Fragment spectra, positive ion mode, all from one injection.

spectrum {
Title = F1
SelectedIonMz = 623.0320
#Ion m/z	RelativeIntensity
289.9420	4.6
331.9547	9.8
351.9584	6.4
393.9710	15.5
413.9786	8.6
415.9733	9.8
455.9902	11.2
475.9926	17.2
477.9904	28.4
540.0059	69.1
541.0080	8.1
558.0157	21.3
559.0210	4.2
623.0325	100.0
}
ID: Not annotated. tR 38 s.

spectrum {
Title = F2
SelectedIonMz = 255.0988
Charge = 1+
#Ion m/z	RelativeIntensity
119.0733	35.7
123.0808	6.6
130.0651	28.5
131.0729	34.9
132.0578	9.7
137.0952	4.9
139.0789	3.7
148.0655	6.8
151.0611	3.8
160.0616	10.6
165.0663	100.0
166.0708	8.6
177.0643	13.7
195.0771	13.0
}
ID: Ion formula C11H15N2O5+; adduct and structure open. Likely class: Benzene and substituted derivatives. tR 87 s.
Fragment ions: m/z 195.0771 C9H11N2O3+; m/z 165.0663 C8H9N2O2+; m/z 160.0616 C6H10NO4+; m/z 137.0952 C9H13O+; m/z 130.0651 C9H8N+

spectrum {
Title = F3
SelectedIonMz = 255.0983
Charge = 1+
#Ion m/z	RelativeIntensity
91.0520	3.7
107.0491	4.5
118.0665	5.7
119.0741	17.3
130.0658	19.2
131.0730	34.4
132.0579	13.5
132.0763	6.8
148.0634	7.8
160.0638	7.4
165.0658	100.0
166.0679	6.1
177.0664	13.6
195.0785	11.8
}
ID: Ion formula C11H15N2O5+; adduct and structure open. Likely class: Benzene and substituted derivatives. tR 91 s.
Fragment ions: m/z 195.0785 C9H11N2O3+; m/z 177.0664 C9H9N2O2+; m/z 165.0658 C8H9N2O2+; m/z 130.0658 C9H8N+; m/z 118.0665 C8H8N+; m/z 107.0491 C7H7O+

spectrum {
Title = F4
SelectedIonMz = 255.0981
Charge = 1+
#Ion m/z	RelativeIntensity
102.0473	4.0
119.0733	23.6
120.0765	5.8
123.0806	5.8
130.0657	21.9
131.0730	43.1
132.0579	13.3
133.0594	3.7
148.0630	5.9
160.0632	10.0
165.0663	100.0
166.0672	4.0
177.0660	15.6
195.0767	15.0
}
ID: Ion formula C11H15N2O5+; adduct and structure open. Likely class: Benzene and substituted derivatives. tR 93 s.
Fragment ions: m/z 195.0767 C9H11N2O3+; m/z 177.0660 C9H9N2O2+; m/z 165.0663 C8H9N2O2+; m/z 130.0657 C9H8N+

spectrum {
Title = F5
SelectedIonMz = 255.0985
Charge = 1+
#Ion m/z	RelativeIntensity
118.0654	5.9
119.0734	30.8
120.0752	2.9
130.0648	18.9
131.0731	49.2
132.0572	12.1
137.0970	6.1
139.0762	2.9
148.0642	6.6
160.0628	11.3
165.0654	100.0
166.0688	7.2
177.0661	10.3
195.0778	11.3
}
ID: Ion formula C11H15N2O5+; adduct and structure open. Likely class: Benzene and substituted derivatives. tR 95 s.
Fragment ions: m/z 195.0778 C9H11N2O3+; m/z 177.0661 C9H9N2O2+; m/z 165.0654 C8H9N2O2+; m/z 137.0970 C9H13O+; m/z 130.0648 C9H8N+; m/z 118.0654 C8H8N+

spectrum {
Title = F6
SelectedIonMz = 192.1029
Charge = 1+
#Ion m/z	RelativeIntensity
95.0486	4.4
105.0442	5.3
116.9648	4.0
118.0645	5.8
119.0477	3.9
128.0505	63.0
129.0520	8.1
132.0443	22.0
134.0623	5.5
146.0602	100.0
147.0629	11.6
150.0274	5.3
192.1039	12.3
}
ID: Ion formula C11H14NO2+; adduct and structure open. tR 149 s.
Fragment ions: m/z 192.1039 C11H14NO2+ precursor; m/z 146.0602 C9H8NO+; m/z 132.0443 C8H6NO+; m/z 128.0505 C9H6N+; m/z 118.0645 C8H8N+; m/z 95.0486 C6H7O+

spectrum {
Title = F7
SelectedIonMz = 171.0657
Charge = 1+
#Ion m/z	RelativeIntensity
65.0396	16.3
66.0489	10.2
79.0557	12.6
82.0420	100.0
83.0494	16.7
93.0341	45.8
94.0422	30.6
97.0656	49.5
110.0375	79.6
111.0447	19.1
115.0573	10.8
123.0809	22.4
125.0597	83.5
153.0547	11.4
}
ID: Ion C8H11O4+, likely [M+H]+ of C8H10O4; structure open. tR 152 s.
Fragment ions: m/z 153.0547 C8H9O3+; m/z 125.0597 C7H9O2+; m/z 111.0447 C6H7O2+; m/z 97.0656 C6H9O+; m/z 93.0341 C6H5O+; m/z 83.0494 C5H7O+; m/z 79.0557 C6H7+; m/z 65.0396 C5H5+
Candidates for C8H10O4 [M+H]+, with the chance of each: Penicillic acid, C=C(C)C(=O)C(=CC(=O)O)OC: 0.46; 5-hydroxy-4-methoxy-5-prop-1-en-2-ylfuran-2-one, C=C(C)C1(O)OC(=O)C=C1OC: 0.08; Aspersclerotiorone G, C=C(OC)C1(O)OC(=O)C=C1C: 0.06; 3-methoxy-6,6-dimethylpyran-2,5-dione, COC1=CC(=O)C(C)(C)OC1=O: 0.05; none of these: 0.35

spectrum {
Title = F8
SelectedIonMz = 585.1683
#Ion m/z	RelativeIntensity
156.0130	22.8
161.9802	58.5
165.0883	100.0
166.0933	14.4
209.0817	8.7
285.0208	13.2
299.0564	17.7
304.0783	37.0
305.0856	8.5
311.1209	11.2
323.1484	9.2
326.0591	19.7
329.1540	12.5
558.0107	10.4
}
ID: No confident match or formula. tR 169 s.

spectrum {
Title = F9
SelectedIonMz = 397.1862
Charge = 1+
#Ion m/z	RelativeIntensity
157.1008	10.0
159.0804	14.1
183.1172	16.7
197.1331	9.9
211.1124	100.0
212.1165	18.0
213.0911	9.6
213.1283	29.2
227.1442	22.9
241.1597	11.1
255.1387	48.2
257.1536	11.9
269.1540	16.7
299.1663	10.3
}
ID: Ion C20H29O8+, likely [M+H]+ of C20H28O8; structure open. tR 204 s.
Fragment ions: m/z 299.1663 C19H23O3+; m/z 269.1540 C18H21O2+; m/z 257.1536 C17H21O2+; m/z 255.1387 C17H19O2+; m/z 241.1597 C17H21O+; m/z 227.1442 C16H19O+; m/z 213.1283 C15H17O+; m/z 213.0911 C14H13O2+; m/z 211.1124 C15H15O+; m/z 197.1331 C15H17+; m/z 183.1172 C14H15+; m/z 159.0804 C11H11O+; m/z 157.1008 C12H13+

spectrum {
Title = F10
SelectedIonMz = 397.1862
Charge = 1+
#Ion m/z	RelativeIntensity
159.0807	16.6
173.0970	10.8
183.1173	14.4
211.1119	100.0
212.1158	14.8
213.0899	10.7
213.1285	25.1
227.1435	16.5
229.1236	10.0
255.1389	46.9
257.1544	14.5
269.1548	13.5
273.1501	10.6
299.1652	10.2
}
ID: Ion C20H29O8+, likely [M+H]+ of C20H28O8; structure open. tR 208 s.
Fragment ions: m/z 299.1652 C19H23O3+; m/z 273.1501 C17H21O3+; m/z 269.1548 C18H21O2+; m/z 257.1544 C17H21O2+; m/z 255.1389 C17H19O2+; m/z 229.1236 C15H17O2+; m/z 227.1435 C16H19O+; m/z 213.1285 C15H17O+; m/z 213.0899 C14H13O2+; m/z 211.1119 C15H15O+; m/z 183.1173 C14H15+; m/z 173.0970 C12H13O+; m/z 159.0807 C11H11O+

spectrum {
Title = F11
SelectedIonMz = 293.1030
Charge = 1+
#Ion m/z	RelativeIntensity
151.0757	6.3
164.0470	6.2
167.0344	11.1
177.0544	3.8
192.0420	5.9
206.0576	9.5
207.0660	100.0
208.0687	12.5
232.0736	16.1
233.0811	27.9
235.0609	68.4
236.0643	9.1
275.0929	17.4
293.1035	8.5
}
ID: Ion C15H17O6+, likely [M+H]+ of C15H16O6; structure open. tR 210 s.
Fragment ions: m/z 293.1035 C15H17O6+ precursor; m/z 275.0929 C15H15O5+; m/z 235.0609 C12H11O5+; m/z 233.0811 C13H13O4+; m/z 207.0660 C11H11O4+; m/z 167.0344 C8H7O4+; m/z 151.0757 C9H11O2+
Candidates for C15H16O6 [M+H]+, with the chance of each: LL-Z1640-6, COc1cc(O)c2c(=O)oc(CC(O)CC(C)=O)cc2c1: 0.12; Lunatinin C/D, CC(=O)CC(O)Cc1cc2cc(O)c(C)c(O)c2c(=O)o1: 0.06; none of these: 0.82

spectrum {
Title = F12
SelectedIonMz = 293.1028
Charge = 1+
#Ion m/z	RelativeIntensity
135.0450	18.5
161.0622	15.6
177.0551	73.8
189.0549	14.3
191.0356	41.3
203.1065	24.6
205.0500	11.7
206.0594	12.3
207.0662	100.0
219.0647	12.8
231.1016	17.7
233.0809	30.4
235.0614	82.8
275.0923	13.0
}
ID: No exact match. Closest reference: 3-(2,4-dihydroxypentyl)-8-hydroxy-6-methoxyisochromen-1-one, COc1cc(O)c2c(=O)oc(CC(O)CC(C)O)cc2c1 ([M+H]+ 295.1176), shifted by -2.0157 (-H2). Formula C15H16O6, [M+H]+. The scaffold is a hypothesis. tR 211 s.
Fragment ions: m/z 275.0923 C15H15O5+; m/z 235.0614 C12H11O5+; m/z 233.0809 C13H13O4+; m/z 231.1016 C14H15O3+; m/z 219.0647 C12H11O4+; m/z 207.0662 C11H11O4+; m/z 205.0500 C11H9O4+; m/z 203.1065 C13H15O2+; m/z 191.0356 C10H7O4+; m/z 189.0549 C11H9O3+; m/z 177.0551 C10H9O3+; m/z 135.0450 C8H7O2+

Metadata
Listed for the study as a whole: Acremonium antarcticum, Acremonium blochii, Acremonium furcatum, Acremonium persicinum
Acquired on: impact HD
Preparation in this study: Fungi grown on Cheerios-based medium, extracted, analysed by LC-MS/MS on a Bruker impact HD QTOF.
Run details: method: LC-MS/MS, Bruker impact HD; medium: Cheerios-based medium
Study: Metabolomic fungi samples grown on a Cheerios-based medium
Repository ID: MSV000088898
